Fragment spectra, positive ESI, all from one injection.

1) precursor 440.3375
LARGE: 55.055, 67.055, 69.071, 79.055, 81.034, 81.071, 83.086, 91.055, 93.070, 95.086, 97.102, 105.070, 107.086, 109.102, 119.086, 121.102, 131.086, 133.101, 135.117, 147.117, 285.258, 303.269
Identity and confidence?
C25H46NO5+; most likely C25H42O5 as [M+NH4]+. No structure assigned. Class: Fatty Acyls. Elutes at 6.9 min.
Assigned peaks: 55.055: C4H7+; 67.055: C5H7+; 69.071: C5H9+; 79.055: C6H7+; 81.034: C5H5O+; 81.071: C6H9+; 83.086: C6H11+; 91.055: C7H7+; 93.070: C7H9+; 95.086: C7H11+; 97.102: C7H13+; 105.070: C8H9+; 107.086: C8H11+; 109.102: C8H13+; 119.086: C9H11+; 121.102: C9H13+; 131.086: C10H11+; 133.101: C10H13+; 135.117: C10H15+; 147.117: C11H15+; 303.269: C21H35O+ (loss of C4H11NO4)

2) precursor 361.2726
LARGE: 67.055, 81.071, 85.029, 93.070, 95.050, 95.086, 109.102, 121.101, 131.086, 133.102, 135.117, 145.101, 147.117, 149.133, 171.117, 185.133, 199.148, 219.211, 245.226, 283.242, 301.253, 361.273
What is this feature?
Composition C23H37O3+; not identified further. Elutes at 6.3 min.
Assigned peaks: 67.055: C5H7+; 81.071: C6H9+; 85.029: C4H5O2+; 93.070: C7H9+; 95.050: C6H7O+; 95.086: C7H11+; 109.102: C8H13+; 121.101: C9H13+; 131.086: C10H11+; 133.102: C10H13+; 135.117: C10H15+; 145.101: C11H13+; 147.117: C11H15+; 149.133: C11H17+; 171.117: C13H15+ (loss of C10H22O3); 185.133: C14H17+ (loss of C9H20O3); 199.148: C15H19+ (loss of C8H18O3); 219.211: C16H27+ (loss of C7H10O3); 245.226: C18H29+ (loss of C5H8O3); 283.242: C21H31+ (loss of C2H6O3); 301.253: C21H33O+ (loss of C2H4O2); 361.273: C23H37O3+ precursor

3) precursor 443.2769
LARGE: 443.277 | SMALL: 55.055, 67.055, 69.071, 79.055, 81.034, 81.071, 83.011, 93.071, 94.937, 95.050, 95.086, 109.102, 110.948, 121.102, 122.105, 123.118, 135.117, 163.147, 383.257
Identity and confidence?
C25H40NaO5+; most likely C25H40O5 as [M+Na]+. No structure assigned. Elutes at 6.8 min.
Assigned peaks: 55.055: C4H7+; 67.055: C5H7+; 69.071: C5H9+; 79.055: C6H7+; 81.034: C5H5O+; 81.071: C6H9+; 83.011: C2H4NaO2+; 93.071: C7H9+; 95.050: C6H7O+; 95.086: C7H11+; 109.102: C8H13+; 121.102: C9H13+; 123.118: C9H15+; 135.117: C10H15+; 383.257: C23H36NaO3+ (loss of C2H4O2); 443.277: C25H40NaO5+ precursor

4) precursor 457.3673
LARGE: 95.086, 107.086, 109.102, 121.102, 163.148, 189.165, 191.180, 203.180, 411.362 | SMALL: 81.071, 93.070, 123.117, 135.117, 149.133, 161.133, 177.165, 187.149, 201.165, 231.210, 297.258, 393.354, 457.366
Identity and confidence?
C30H49O3+; most likely C30H48O3 as [M+H]+. No structure assigned. Elutes at 6.4 min.
Assigned peaks: 81.071: C6H9+; 93.070: C7H9+; 95.086: C7H11+; 107.086: C8H11+; 109.102: C8H13+; 121.102: C9H13+; 123.117: C9H15+; 135.117: C10H15+; 149.133: C11H17+; 161.133: C12H17+; 163.148: C12H19+; 177.165: C13H21+; 187.149: C14H19+; 189.165: C14H21+; 191.180: C14H23+; 201.165: C15H21+; 203.180: C15H23+; 231.210: C17H27+; 297.258: C22H33+ (loss of C8H16O3); 393.354: C29H45+ (loss of CH2O2 + H2O); 411.362: C29H47O+ (loss of CH2O2); 457.366: C30H49O3+ precursor
Structure candidates for C30H48O3 [M+H]+, most likely first: Oleanolic acid, CC1(C)CCC2(C(=O)O)CCC3(C)C(=CCC4C5(C)CCC(O)C(C)(C)C5CCC43C)C2C1, p=30%; Ursolic acid, CC1CCC2(C(=O)O)CCC3(C)C(=CCC4C5(C)CCC(O)C(C)(C)C5CCC43C)C2C1C, p=15%; CC(C)=C1CCC2(C(=O)O)CCC3(C)C(CCC4C5(C)CCC(O)C(C)(C)C5CCC43C)C12, p=8%; 28-oxoallobetulin, CC1(C)CCC23CCC4(C)C(CCC5C6(C)CCC(O)C(C)(C)C6CCC54C)C2C1OC3=O, p=4%; Maprounic acid, CC1(C)CCC2(C(=O)O)CC=C3C(C)(CCC4C3(C)CCC3C(C)(C)C(O)CCC43C)C2C1, p=3%; something else, p=40%

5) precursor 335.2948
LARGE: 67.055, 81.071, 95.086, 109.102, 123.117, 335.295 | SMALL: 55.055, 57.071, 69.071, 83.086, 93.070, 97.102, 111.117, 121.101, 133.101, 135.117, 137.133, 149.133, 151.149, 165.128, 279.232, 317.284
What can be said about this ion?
Composition C22H39O2+; not identified further. Class: Fatty Acyls. Elutes at 7.0 min.
Assigned peaks: 55.055: C4H7+; 67.055: C5H7+; 69.071: C5H9+; 81.071: C6H9+; 83.086: C6H11+; 95.086: C7H11+; 97.102: C7H13+; 109.102: C8H13+; 121.101: C9H13+; 123.117: C9H15+; 137.133: C10H17+ (loss of C12H22O2); 151.149: C11H19+ (loss of C11H20O2); 317.284: C22H37O+ (loss of H2O); 335.295: C22H39O2+ precursor

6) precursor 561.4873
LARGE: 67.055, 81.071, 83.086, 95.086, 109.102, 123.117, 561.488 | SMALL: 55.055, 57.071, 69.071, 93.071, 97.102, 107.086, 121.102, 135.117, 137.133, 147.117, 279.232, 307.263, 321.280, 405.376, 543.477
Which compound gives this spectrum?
Composition C36H65O4+; not identified further. Elutes at 6.5 min.
Assigned peaks: 55.055: C4H7+; 57.071: C4H9+; 67.055: C5H7+; 69.071: C5H9+; 81.071: C6H9+; 83.086: C6H11+; 93.071: C7H9+; 95.086: C7H11+; 97.102: C7H13+; 107.086: C8H11+; 109.102: C8H13+; 121.102: C9H13+; 123.117: C9H15+; 135.117: C10H15+; 137.133: C10H17+; 147.117: C11H15+; 279.232: C18H31O2+; 307.263: C20H35O2+; 321.280: C21H37O2+; 543.477: C36H63O3+ (loss of H2O); 561.488: C36H65O4+ precursor

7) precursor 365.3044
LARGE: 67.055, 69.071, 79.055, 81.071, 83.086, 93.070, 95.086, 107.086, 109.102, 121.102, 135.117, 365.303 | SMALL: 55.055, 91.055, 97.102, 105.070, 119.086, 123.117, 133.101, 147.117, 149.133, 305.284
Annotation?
No annotation. Elutes at 6.3 min.

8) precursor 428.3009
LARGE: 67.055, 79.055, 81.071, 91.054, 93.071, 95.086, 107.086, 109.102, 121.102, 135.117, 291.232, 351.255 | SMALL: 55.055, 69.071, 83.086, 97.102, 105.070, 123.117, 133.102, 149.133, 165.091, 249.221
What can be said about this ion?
C23H42NO6+; most likely C23H38O6 as [M+NH4]+. No structure assigned. Elutes at 6.2 min.
Assigned peaks: 55.055: C4H7+; 67.055: C5H7+; 69.071: C5H9+; 79.055: C6H7+; 81.071: C6H9+; 83.086: C6H11+; 91.054: C7H7+; 93.071: C7H9+; 95.086: C7H11+; 97.102: C7H13+; 105.070: C8H9+; 107.086: C8H11+; 109.102: C8H13+; 121.102: C9H13+; 123.117: C9H15+; 133.102: C10H13+; 135.117: C10H15+; 149.133: C11H17+; 165.091: C10H13O2+; 249.221: C17H29O+ (loss of C6H13NO5); 291.232: C19H31O2+ (loss of C4H11NO4); 351.255: C21H35O4+ (loss of C2H7NO2)

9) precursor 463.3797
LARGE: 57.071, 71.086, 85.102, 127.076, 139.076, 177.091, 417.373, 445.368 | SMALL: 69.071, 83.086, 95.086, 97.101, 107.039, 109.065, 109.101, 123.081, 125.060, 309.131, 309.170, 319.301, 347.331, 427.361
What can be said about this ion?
Composition C29H51O4+; not identified further. Elutes at 7.4 min.
Assigned peaks: 57.071: C4H9+; 69.071: C5H9+; 71.086: C5H11+; 83.086: C6H11+; 85.102: C6H13+; 95.086: C7H11+; 97.101: C7H13+; 109.065: C7H9O+; 109.101: C8H13+; 123.081: C8H11O+; 125.060: C7H9O2+; 127.076: C7H11O2+; 139.076: C8H11O2+; 177.091: C11H13O2+; 319.301: C22H39O+ (loss of C7H12O3); 347.331: C24H43O+ (loss of C5H8O3); 417.373: C28H49O2+ (loss of CH2O2); 445.368: C29H49O3+ (loss of H2O)
Structure candidates for C29H50O4 [M+H]+, most likely first: CC1=C(C)C(=O)C2(CCC(C)(O)CCCC(C)CCCC(C)CCCC(C)C)OC2(C)C1=O, p=13%; Alpha-Tocospiro A, CC(=O)C1(O)C(C)=C(C)C(=O)C12CCC(C)(CCCC(C)CCCC(C)CCCC(C)C)O2, p=13%; CC1=C(CCC(C)(O)CCCC(C)CCCC(C)CCCC(C)C)C(=O)C2(C)OC2(C)C1=O, p=10%; CC1=C2CCC(C)(CCCC(C)CCCC(C)CCCC(C)C)OC23OC3(C)C(C)(O)C1=O, p=8%; CC1=C(C)C(=O)C2(C)OC(C)(CCCC(C)CCCC(C)CCCC(C)C)CCC2(O)C1=O, p=7%; something else, p=49%

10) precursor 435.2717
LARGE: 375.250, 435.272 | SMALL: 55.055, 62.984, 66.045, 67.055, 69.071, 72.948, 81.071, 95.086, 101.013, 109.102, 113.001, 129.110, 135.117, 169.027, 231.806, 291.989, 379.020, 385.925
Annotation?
C23H40NaO6+; most likely C23H40O6 as [M+Na]+. No structure assigned. Elutes at 6.7 min.
Assigned peaks: 55.055: C4H7+; 62.984: C2NaO+; 67.055: C5H7+; 69.071: C5H9+; 81.071: C6H9+; 95.086: C7H11+; 109.102: C8H13+; 135.117: C10H15+; 375.250: C21H36NaO4+ (loss of C2H4O2); 435.272: C23H40NaO6+ precursor
Structure candidates for C23H40O6 [M+Na]+, most likely first: 2,4-diacetyloxyheptadec-16-enyl acetate, C=CCCCCCCCCCCCC(CC(COC(C)=O)OC(C)=O)OC(C)=O, p=24%; something else, p=76%

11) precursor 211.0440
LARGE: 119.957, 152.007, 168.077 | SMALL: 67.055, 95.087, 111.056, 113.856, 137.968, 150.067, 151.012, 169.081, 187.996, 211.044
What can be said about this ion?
No annotation. Elutes at 7.0 min.

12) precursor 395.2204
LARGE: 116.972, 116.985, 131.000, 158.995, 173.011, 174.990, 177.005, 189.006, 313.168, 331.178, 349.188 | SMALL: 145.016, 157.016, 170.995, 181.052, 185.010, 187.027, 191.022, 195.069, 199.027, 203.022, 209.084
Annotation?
Unassigned. Elutes at 6.7 min.

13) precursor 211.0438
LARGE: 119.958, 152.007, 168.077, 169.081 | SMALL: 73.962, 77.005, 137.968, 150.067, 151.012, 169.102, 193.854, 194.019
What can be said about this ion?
Unknown. Elutes at 7.3 min.

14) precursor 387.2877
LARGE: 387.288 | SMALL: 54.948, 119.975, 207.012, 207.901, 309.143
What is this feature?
Unknown. Elutes at 7.0 min.

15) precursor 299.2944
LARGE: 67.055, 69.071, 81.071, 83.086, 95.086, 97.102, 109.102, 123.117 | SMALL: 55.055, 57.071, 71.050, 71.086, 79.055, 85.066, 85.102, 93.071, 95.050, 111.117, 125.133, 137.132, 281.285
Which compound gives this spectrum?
C19H39O2+; most likely C19H38O2 as [M+H]+. No structure assigned. Elutes at 6.2 min.
Assigned peaks: 55.055: C4H7+; 57.071: C4H9+; 67.055: C5H7+; 69.071: C5H9+; 71.050: C4H7O+; 71.086: C5H11+; 81.071: C6H9+; 83.086: C6H11+; 85.102: C6H13+; 95.086: C7H11+; 97.102: C7H13+; 109.102: C8H13+ (loss of C11H26O2); 111.117: C8H15+ (loss of C11H24O2); 123.117: C9H15+ (loss of C10H24O2); 137.132: C10H17+ (loss of C9H22O2)
Structure candidates for C19H38O2 [M+H]+, most likely first: nonadec-10-ene-1,2-diol, CCCCCCCCC=CCCCCCCCC(O)CO, p=7%; 10-hydroxynonadecan-2-one, CCCCCCCCCC(O)CCCCCCCC(C)=O, p=5%; something else, p=88%

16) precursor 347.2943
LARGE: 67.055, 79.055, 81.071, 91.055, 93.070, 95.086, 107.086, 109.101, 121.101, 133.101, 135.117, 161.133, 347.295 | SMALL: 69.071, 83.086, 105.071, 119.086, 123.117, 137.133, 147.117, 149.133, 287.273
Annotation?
Composition C23H39O2+; not identified further. Elutes at 6.8 min.
Assigned peaks: 67.055: C5H7+; 69.071: C5H9+; 79.055: C6H7+; 81.071: C6H9+; 83.086: C6H11+; 91.055: C7H7+; 93.070: C7H9+; 95.086: C7H11+; 105.071: C8H9+; 107.086: C8H11+; 109.101: C8H13+; 119.086: C9H11+; 121.101: C9H13+; 123.117: C9H15+; 133.101: C10H13+; 135.117: C10H15+; 137.133: C10H17+; 147.117: C11H15+; 149.133: C11H17+ (loss of C12H22O2); 161.133: C12H17+ (loss of C11H22O2); 287.273: C21H35+ (loss of C2H4O2); 347.295: C23H39O2+ precursor

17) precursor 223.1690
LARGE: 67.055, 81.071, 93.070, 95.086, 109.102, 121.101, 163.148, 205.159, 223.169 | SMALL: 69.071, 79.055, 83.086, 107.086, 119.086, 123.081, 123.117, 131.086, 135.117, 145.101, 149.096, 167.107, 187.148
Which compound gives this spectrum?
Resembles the [M+H]+ spectrum of FA 18:3 (m/z 279.2319); the precursor differs by -C4H8. Ion C14H23O2+, neutral C14H22O2. Likely change: C4H8 fewer (shorter chain). The scaffold is a hypothesis. Elutes at 6.2 min.
Assigned peaks: 67.055: C5H7+ (loss of C9H16O2); 69.071: C5H9+ (loss of C9H14O2); 79.055: C6H7+ (loss of C8H16O2); 81.071: C6H9+ (loss of C8H14O2); 83.086: C6H11+ (loss of C8H12O2); 93.070: C7H9+ (loss of C7H14O2); 95.086: C7H11+ (loss of C7H12O2); 107.086: C8H11+ (loss of C6H12O2); 109.102: C8H13+ (loss of C6H10O2); 119.086: C9H11+ (loss of C5H12O2); 121.101: C9H13+ (loss of C5H10O2); 123.081: C8H11O+ (loss of C6H12O); 123.117: C9H15+ (loss of C5H8O2); 135.117: C10H15+ (loss of C4H8O2); 145.101: C11H13+ (loss of C3H10O2); 149.096: C10H13O+ (loss of C4H10O); 163.148: C12H19+ (loss of C2H4O2); 167.107: C10H15O2+ (loss of C4H8); 187.148: C14H19+ (loss of 2 H2O); 205.159: C14H21O+ (loss of H2O); 223.169: C14H23O2+ precursor

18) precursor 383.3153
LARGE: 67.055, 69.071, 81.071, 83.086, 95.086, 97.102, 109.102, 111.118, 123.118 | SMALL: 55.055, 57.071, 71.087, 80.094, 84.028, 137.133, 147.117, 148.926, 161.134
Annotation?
Composition C23H43O4+; not identified further. Elutes at 7.0 min.
Assigned peaks: 55.055: C4H7+; 57.071: C4H9+; 67.055: C5H7+; 69.071: C5H9+; 71.087: C5H11+; 81.071: C6H9+; 83.086: C6H11+; 95.086: C7H11+; 97.102: C7H13+; 109.102: C8H13+; 111.118: C8H15+; 123.118: C9H15+; 137.133: C10H17+; 147.117: C11H15+; 161.134: C12H17+

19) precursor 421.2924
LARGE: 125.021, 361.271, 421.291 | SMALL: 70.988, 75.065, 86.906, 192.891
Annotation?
No confident match or formula. Elutes at 6.9 min.

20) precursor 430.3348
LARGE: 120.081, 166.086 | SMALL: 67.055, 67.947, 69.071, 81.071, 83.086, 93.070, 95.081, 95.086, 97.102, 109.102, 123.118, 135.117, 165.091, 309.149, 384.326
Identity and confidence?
No annotation. Elutes at 6.8 min.

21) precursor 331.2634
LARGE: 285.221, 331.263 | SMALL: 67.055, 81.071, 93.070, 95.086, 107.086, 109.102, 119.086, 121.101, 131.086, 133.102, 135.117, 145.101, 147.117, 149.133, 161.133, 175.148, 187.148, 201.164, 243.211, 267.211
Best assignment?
Lipid FA 20:5 ethyl ester (C22H34O2, [M+H]+), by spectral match. Class: fatty acid ester. Elutes at 7.0 min.
Assigned peaks: 67.055: C5H7+; 81.071: C6H9+; 93.070: C7H9+; 95.086: C7H11+; 107.086: C8H11+; 109.102: C8H13+; 119.086: C9H11+; 121.101: C9H13+; 131.086: C10H11+; 133.102: C10H13+ (loss of C12H22O2); 135.117: C10H15+ (loss of C12H20O2); 145.101: C11H13+ (loss of C11H22O2); 147.117: C11H15+ (loss of C11H20O2); 149.133: C11H17+ (loss of C11H18O2); 161.133: C12H17+ (loss of C10H18O2); 175.148: C13H19+ (loss of C9H16O2); 187.148: C14H19+ (loss of C8H16O2); 201.164: C15H21+ (loss of C7H14O2); 243.211: C18H27+ (loss of C4H8O2); 267.211: C20H27+ (loss of C2H8O2); 285.221: C20H29O+ (loss of C2H6O); 331.263: C22H35O2+ precursor

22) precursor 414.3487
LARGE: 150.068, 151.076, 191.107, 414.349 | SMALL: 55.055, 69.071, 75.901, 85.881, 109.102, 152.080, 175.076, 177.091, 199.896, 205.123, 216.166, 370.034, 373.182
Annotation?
Unassigned. Elutes at 6.9 min.

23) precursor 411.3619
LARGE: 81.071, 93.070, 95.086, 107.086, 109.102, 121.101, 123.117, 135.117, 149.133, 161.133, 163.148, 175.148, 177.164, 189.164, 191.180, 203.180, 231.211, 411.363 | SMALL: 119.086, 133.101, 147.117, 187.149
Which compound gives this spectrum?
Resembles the [M+H-H2O]+ spectrum of Katonic acid methyl ester (COC(=O)C1(C)CCC2(C)CCC3(C)C(=CCC4C5(C)CCC(O)C(C)(C)C5CCC43C)C2C1, m/z 453.3727); the precursor differs by -C2H2O. That gives C29H47O+. Treat the relationship as a lead only. Elutes at 6.3 min.
Assigned peaks: 81.071: C6H9+; 93.070: C7H9+; 95.086: C7H11+; 107.086: C8H11+; 109.102: C8H13+; 119.086: C9H11+; 121.101: C9H13+; 123.117: C9H15+; 133.101: C10H13+; 135.117: C10H15+; 147.117: C11H15+; 149.133: C11H17+; 161.133: C12H17+; 163.148: C12H19+; 175.148: C13H19+; 177.164: C13H21+; 187.149: C14H19+; 189.164: C14H21+; 191.180: C14H23+; 203.180: C15H23+; 231.211: C17H27+ (loss of C12H20O); 411.363: C29H47O+ precursor

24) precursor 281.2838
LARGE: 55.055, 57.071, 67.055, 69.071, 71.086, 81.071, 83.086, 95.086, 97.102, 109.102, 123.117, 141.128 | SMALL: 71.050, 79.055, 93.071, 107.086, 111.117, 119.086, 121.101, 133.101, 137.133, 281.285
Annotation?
Composition C19H37O+; not identified further. Elutes at 6.7 min.
Assigned peaks: 55.055: C4H7+; 57.071: C4H9+; 67.055: C5H7+; 69.071: C5H9+; 71.050: C4H7O+; 71.086: C5H11+; 79.055: C6H7+; 81.071: C6H9+; 83.086: C6H11+ (loss of C13H26O); 93.071: C7H9+ (loss of C12H28O); 95.086: C7H11+ (loss of C12H26O); 97.102: C7H13+ (loss of C12H24O); 107.086: C8H11+ (loss of C11H26O); 109.102: C8H13+ (loss of C11H24O); 111.117: C8H15+ (loss of C11H22O); 121.101: C9H13+ (loss of C10H24O); 123.117: C9H15+ (loss of C10H22O); 137.133: C10H17+ (loss of C9H20O); 141.128: C9H17O+ (loss of C10H20); 281.285: C19H37O+ precursor

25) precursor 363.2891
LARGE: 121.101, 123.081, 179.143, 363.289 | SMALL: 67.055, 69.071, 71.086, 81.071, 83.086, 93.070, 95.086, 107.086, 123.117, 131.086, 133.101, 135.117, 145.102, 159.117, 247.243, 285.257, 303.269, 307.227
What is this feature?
Tentative composition C23H39O3+. Elutes at 6.6 min.
Assigned peaks: 67.055: C5H7+; 69.071: C5H9+; 71.086: C5H11+; 81.071: C6H9+; 83.086: C6H11+; 93.070: C7H9+; 95.086: C7H11+; 107.086: C8H11+; 121.101: C9H13+; 123.081: C8H11O+; 123.117: C9H15+; 131.086: C10H11+; 133.101: C10H13+; 135.117: C10H15+; 145.102: C11H13+; 159.117: C12H15+; 179.143: C12H19O+ (loss of C11H20O2); 247.243: C18H31+ (loss of C5H8O3); 303.269: C21H35O+ (loss of C2H4O2); 307.227: C19H31O3+ (loss of C4H8); 363.289: C23H39O3+ precursor

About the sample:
Sample origin: Homo sapiens
Acquired on: Q Exactive
Material: feces
Treatment: anti-inflammatory diet
Method: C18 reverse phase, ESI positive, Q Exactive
Extract: methanol-water (1:1)
Time: visit T3
Clinical group: rheumatoid arthritis
Dataset: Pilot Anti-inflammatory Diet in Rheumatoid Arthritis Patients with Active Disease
